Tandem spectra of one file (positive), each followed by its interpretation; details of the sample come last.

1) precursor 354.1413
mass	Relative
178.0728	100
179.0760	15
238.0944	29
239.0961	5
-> Ion C14H20N5O6+, likely [M+H]+ of C14H19N5O6; structure open. Likely class: Purine nucleosides. (p = 0.98). Observed at 146 s.
Ranked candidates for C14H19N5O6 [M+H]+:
- COC(=O)C(C)Nc1nc2c(ncn2C2CC(O)C(CO)O2)c(=O)[nH]1 (in silico) 14%
- other 86%
Peak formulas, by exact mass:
- 178.0728 C7H8N5O+ (C7H12O5 lost)

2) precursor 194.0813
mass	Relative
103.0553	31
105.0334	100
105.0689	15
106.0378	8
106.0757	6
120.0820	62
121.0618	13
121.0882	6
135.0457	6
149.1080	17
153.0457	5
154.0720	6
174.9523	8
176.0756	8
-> Ion C10H12NO3+, likely [M+H]+ of C10H11NO3; structure open. (p = 0.93). Observed at 163 s.
Ranked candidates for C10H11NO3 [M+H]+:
- 2-amino-4-oxo-4-phenylbutanoic acid, NC(CC(=O)c1ccccc1)C(=O)O 22%
- N-Formyl-phenylalanine, O=CNC(Cc1ccccc1)C(=O)O 10%
- Betamipron, O=C(O)CCNC(=O)c1ccccc1 6%
- other 62%
Peak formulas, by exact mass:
- 103.0553 C8H7+ (C2H5NO3 lost)
- 105.0334 C7H5O+ (C3H7NO2 lost)
- 105.0689 C8H9+ (C2H3NO3 lost)
- 120.0820 C8H10N+ (C2H2O3 lost)

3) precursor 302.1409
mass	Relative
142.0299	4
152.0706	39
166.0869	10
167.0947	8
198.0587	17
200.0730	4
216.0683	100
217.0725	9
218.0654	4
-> Unassigned. Observed at 193 s.

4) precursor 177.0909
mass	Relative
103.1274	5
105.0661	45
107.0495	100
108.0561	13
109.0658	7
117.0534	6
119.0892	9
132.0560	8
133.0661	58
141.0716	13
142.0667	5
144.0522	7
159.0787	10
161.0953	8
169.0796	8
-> Composition C11H13O2+; not identified further. (p = 1.00). Observed at 193 s.
Peak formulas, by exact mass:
- 107.0495 C7H7O+ (C4H6O lost)
- 109.0658 C7H9O+ (C4H4O lost)
- 133.0661 C9H9O+ (C2H4O lost)
- 159.0787 C11H11O+ (H2O lost)

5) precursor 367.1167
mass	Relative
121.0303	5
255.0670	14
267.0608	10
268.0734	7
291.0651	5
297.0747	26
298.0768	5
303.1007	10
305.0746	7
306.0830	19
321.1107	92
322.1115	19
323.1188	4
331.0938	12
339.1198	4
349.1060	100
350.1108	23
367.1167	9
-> Ion formula probably C21H19O6+. (p = 0.69). Observed at 260 s.
Peak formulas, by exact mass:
- 255.0670 C15H11O4+ (C6H8O2 lost)
- 291.0651 C18H11O4+ (C3H8O2 lost)
- 297.0747 C17H13O5+ (C4H6O lost)
- 303.1007 C20H15O3+ (CH2O2 + H2O lost)
- 321.1107 C20H17O4+ (CH2O2 lost)
- 331.0938 C21H15O4+ (2 H2O lost)
- 339.1198 C20H19O5+ (CO lost)
- 349.1060 C21H17O5+ (H2O lost)
- 367.1167 precursor

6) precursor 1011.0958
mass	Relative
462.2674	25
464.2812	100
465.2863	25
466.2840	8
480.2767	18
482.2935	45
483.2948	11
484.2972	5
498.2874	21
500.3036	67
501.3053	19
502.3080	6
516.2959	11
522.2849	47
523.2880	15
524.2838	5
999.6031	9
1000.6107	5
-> Not annotated. Observed at 262 s.

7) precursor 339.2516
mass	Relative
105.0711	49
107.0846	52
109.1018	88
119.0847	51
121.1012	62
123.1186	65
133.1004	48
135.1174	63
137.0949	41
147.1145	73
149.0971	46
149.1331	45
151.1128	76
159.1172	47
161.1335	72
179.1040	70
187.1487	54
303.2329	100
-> Ion C20H35O4+, likely [M+H]+ of C20H34O4; structure open. (p = 0.70). Observed at 265 s.
Peak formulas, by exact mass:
- 105.0711 C8H9+
- 107.0846 C8H11+
- 109.1018 C8H13+
- 119.0847 C9H11+
- 121.1012 C9H13+
- 133.1004 C10H13+
- 135.1174 C10H15+
- 137.0949 C9H13O+
- 149.0971 C10H13O+ (C10H22O3 lost)
- 149.1331 C11H17+ (C9H18O4 lost)
- 151.1128 C10H15O+ (C10H20O3 lost)
- 159.1172 C12H15+ (C8H20O4 lost)
- 161.1335 C12H17+ (C8H18O4 lost)
- 303.2329 C20H31O2+ (2 H2O lost)

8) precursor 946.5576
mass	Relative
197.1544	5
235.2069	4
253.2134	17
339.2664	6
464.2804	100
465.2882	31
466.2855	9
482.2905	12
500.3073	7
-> Unassigned. Observed at 269 s.

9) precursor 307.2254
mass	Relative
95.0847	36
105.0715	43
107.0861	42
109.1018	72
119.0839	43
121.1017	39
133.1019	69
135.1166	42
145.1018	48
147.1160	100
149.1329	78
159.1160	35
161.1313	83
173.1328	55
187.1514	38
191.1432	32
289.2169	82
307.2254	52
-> Composition C19H31O3+; not identified further. (p = 1.00). Observed at 277 s.
Peak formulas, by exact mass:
- 95.0847 C7H11+
- 107.0861 C8H11+
- 109.1018 C8H13+ (C11H18O3 lost)
- 119.0839 C9H11+ (C10H20O3 lost)
- 121.1017 C9H13+ (C10H18O3 lost)
- 133.1019 C10H13+ (C9H18O3 lost)
- 135.1166 C10H15+ (C9H16O3 lost)
- 145.1018 C11H13+ (C8H18O3 lost)
- 147.1160 C11H15+ (C8H16O3 lost)
- 149.1329 C11H17+ (C8H14O3 lost)
- 159.1160 C12H15+ (C7H16O3 lost)
- 161.1313 C12H17+ (C7H14O3 lost)
- 173.1328 C13H17+ (C6H14O3 lost)
- 191.1432 C13H19O+ (C6H12O2 lost)
- 289.2169 C19H29O2+ (H2O lost)
- 307.2254 precursor

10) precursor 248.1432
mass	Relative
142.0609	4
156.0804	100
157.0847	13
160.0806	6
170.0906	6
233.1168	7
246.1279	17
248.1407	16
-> Ion C18H18N+, likely [M+H]+ of C18H17N; structure open. (p = 0.73). Observed at 278 s.
Peak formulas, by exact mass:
- 156.0804 C11H10N+ (C7H8 lost)
- 248.1407 precursor

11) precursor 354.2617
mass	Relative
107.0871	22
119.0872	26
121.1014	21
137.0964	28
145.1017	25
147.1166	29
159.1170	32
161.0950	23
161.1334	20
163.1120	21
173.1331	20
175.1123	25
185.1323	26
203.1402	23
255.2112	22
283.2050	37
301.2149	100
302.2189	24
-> Ion formula probably C20H36NO4+. (p = 0.83). Observed at 296 s.
Peak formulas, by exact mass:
- 121.1014 C9H13+
- 137.0964 C9H13O+
- 145.1017 C11H13+
- 147.1166 C11H15+
- 159.1170 C12H15+ (C8H21NO4 lost)
- 161.0950 C11H13O+ (C9H23NO3 lost)
- 161.1334 C12H17+ (C8H19NO4 lost)
- 163.1120 C11H15O+ (C9H21NO3 lost)
- 173.1331 C13H17+ (C7H19NO4 lost)
- 175.1123 C12H15O+ (C8H21NO3 lost)
- 185.1323 C14H17+ (C6H19NO4 lost)
- 255.2112 C19H27+ (CH9NO4 lost)
- 283.2050 C20H27O+ (H9NO3 lost)
- 301.2149 C20H29O2+ (2 H2O + NH3 lost)

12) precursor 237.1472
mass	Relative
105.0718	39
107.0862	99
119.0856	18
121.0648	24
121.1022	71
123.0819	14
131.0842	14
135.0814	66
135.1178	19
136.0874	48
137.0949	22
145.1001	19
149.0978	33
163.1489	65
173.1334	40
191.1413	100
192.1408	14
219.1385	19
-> Ion C14H21O3+, likely [M+H]+ of C14H20O3; structure open. (p = 0.86). Observed at 305 s.
Peak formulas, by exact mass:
- 107.0862 C8H11+ (C6H10O3 lost)
- 119.0856 C9H11+ (C5H10O3 lost)
- 121.0648 C8H9O+ (C6H12O2 lost)
- 121.1022 C9H13+ (C5H8O3 lost)
- 131.0842 C10H11+ (C4H10O3 lost)
- 135.0814 C9H11O+ (C5H10O2 lost)
- 135.1178 C10H15+ (C4H6O3 lost)
- 137.0949 C9H13O+ (C5H8O2 lost)
- 145.1001 C11H13+ (C3H8O3 lost)
- 163.1489 C12H19+ (C2H2O3 lost)
- 173.1334 C13H17+ (CH2O2 + H2O lost)
- 191.1413 C13H19O+ (CH2O2 lost)
- 219.1385 C14H19O2+ (H2O lost)

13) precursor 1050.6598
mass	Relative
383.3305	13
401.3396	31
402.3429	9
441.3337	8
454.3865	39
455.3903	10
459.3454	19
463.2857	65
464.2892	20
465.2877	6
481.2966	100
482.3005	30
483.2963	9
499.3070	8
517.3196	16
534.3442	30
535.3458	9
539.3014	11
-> Ion C54H100NO14S2+, likely [2M+NH4]+ of C27H48O7S; structure open. Likely class: Steroids and steroid derivatives. This ion alone may not settle the call. (p = 0.92). Observed at 317 s.
Peak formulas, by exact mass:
- 454.3865 C27H52NO4+

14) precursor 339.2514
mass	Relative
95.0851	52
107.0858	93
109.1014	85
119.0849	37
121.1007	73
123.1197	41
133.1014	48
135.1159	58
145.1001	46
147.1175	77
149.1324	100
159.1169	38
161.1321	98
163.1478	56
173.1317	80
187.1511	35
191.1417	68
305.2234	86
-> Composition C20H35O4+; not identified further. (p = 0.97). Observed at 327 s.
Peak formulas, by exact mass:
- 95.0851 C7H11+
- 107.0858 C8H11+
- 109.1014 C8H13+
- 119.0849 C9H11+
- 121.1007 C9H13+
- 133.1014 C10H13+
- 135.1159 C10H15+
- 145.1001 C11H13+ (C9H22O4 lost)
- 147.1175 C11H15+ (C9H20O4 lost)
- 149.1324 C11H17+ (C9H18O4 lost)
- 159.1169 C12H15+ (C8H20O4 lost)
- 161.1321 C12H17+ (C8H18O4 lost)
- 163.1478 C12H19+ (C8H16O4 lost)
- 173.1317 C13H17+ (C7H18O4 lost)
- 191.1417 C13H19O+ (C7H16O3 lost)

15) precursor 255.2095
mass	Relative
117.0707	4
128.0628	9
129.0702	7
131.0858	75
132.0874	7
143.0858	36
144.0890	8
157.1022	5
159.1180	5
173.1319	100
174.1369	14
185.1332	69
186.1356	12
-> Composition C19H27+; not identified further. (p = 0.99). Observed at 395 s.
Ranked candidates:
- 18-Norabieta-8,11,13-trien-4-ol, CC(C)c1ccc2c(c1)CCC1C(C)(O)CCCC21C as [M+H-H2O]+ 24%
- CC1=CCCC2(C)c3ccc(C(C)C)cc3CCC12 as [M+H]+ (in silico) 6%
- CC1=CCC2(C)c3ccc(C(C)C)cc3CCC2C1 as [M+H]+ 4%
- other 66%
Peak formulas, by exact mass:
- 117.0707 C9H9+ (C10H18 lost)
- 129.0702 C10H9+ (C9H18 lost)
- 131.0858 C10H11+ (C9H16 lost)
- 143.0858 C11H11+ (C8H16 lost)
- 157.1022 C12H13+ (C7H14 lost)
- 159.1180 C12H15+ (C7H12 lost)
- 173.1319 C13H17+ (C6H10 lost)
- 185.1332 C14H17+ (C5H10 lost)

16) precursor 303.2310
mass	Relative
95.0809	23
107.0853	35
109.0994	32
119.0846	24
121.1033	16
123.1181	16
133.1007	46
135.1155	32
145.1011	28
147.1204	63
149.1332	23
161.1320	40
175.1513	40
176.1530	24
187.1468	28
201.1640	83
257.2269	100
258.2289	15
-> Composition C20H31O2+; not identified further. Likely class: Prenol lipids. (p = 1.00). Observed at 421 s.
Ranked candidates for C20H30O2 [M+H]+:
- (5xi,9xi,13alpha)-Pimara-7,15-dien-18-oic acid, C=CC1(C)CCC2C(=CCC3C(C)(C(=O)O)CCCC23C)C1 22%
- other 78%
Peak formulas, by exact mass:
- 107.0853 C8H11+ (C12H20O2 lost)
- 109.0994 C8H13+ (C12H18O2 lost)
- 119.0846 C9H11+ (C11H20O2 lost)
- 123.1181 C9H15+ (C11H16O2 lost)
- 133.1007 C10H13+ (C10H18O2 lost)
- 135.1155 C10H15+ (C10H16O2 lost)
- 145.1011 C11H13+ (C9H18O2 lost)
- 149.1332 C11H17+ (C9H14O2 lost)
- 161.1320 C12H17+ (C8H14O2 lost)
- 187.1468 C14H19+ (C6H12O2 lost)
- 201.1640 C15H21+ (C5H10O2 lost)
- 257.2269 C19H29+ (CH2O2 lost)

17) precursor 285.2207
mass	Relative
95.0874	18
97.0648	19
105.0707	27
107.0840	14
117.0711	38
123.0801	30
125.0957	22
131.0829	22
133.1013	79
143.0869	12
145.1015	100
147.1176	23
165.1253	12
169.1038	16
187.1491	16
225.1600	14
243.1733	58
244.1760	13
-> Composition C20H29O+; not identified further. Likely class: Prenol lipids. (p = 0.99). Observed at 423 s.
Peak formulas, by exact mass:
- 97.0648 C6H9O+ (C14H20 lost)
- 105.0707 C8H9+ (C12H20O lost)
- 107.0840 C8H11+ (C12H18O lost)
- 117.0711 C9H9+ (C11H20O lost)
- 123.0801 C8H11O+ (C12H18 lost)
- 125.0957 C8H13O+ (C12H16 lost)
- 133.1013 C10H13+ (C10H16O lost)
- 145.1015 C11H13+ (C9H16O lost)
- 147.1176 C11H15+ (C9H14O lost)
- 165.1253 C11H17O+ (C9H12 lost)
- 187.1491 C14H19+ (C6H10O lost)
- 243.1733 C17H23O+ (C3H6 lost)

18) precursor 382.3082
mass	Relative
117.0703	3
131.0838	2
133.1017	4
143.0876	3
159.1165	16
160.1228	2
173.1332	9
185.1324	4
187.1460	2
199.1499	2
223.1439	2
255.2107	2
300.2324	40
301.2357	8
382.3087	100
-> Ion C26H40NO+, likely [M+H]+ of C26H39NO; structure open. Likely class: Prenol lipids. (p = 0.99). Observed at 446 s.
Ranked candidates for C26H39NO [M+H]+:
- CC(C)c1ccc2c(c1)CCC1C(C)(C(=O)NC3CCCCC3)CCCC21C 48%
- C=C1CC23CCC4C(C)(C(=O)NC5CCCCC5)CCCC4(C)C2=CCC1C3 12%
- other 40%
Peak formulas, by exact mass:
- 117.0703 C9H9+
- 131.0838 C10H11+
- 133.1017 C10H13+
- 159.1165 C12H15+
- 173.1332 C13H17+
- 185.1324 C14H17+ (C12H23NO lost)
- 187.1460 C14H19+ (C12H21NO lost)
- 255.2107 C19H27+ (C7H13NO lost)
- 300.2324 C20H30NO+ (C6H10 lost)
- 382.3087 precursor

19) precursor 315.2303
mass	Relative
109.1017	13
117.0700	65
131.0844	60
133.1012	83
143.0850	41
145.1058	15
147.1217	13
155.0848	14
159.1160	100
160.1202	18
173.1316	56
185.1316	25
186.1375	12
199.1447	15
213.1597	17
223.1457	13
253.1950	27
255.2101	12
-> Ion C21H31O2+, likely [M+H]+ of C21H30O2; structure open. Likely class: Prenol lipids. (p = 0.93). Observed at 448 s.
Ranked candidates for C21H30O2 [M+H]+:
- Methyl dehydroabietate, COC(=O)C1(C)CCCC2(C)c3ccc(C(C)C)cc3CCC12 45%
- other 55%
Peak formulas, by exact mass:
- 109.1017 C8H13+
- 117.0700 C9H9+ (C12H22O2 lost)
- 131.0844 C10H11+ (C11H20O2 lost)
- 133.1012 C10H13+ (C11H18O2 lost)
- 143.0850 C11H11+ (C10H20O2 lost)
- 155.0848 C12H11+ (C9H20O2 lost)
- 159.1160 C12H15+ (C9H16O2 lost)
- 173.1316 C13H17+ (C8H14O2 lost)
- 185.1316 C14H17+ (C7H14O2 lost)
- 253.1950 C19H25+ (C2H6O2 lost)
- 255.2101 C19H27+ (C2H4O2 lost)

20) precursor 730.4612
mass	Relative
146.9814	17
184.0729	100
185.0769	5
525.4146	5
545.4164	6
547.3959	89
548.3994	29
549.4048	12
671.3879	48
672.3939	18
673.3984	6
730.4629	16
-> Composition C36H70NNaO10P+; not identified further. Likely class: Glycerophospholipids. (p = 0.97). Observed at 451 s.
Peak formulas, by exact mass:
- 146.9814 C2H5NaO4P+
- 671.3879 C33H61NaO10P+ (C3H9N lost)
- 730.4629 precursor

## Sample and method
Source given for the study: animalia
Mass spectrometer: maXis
Preparation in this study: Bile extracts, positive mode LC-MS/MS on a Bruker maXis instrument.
Method: positive mode LC-MS/MS, maXis
Material: bile
Study: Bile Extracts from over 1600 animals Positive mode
Tags: Bile Acids, Animals, Bile Salts
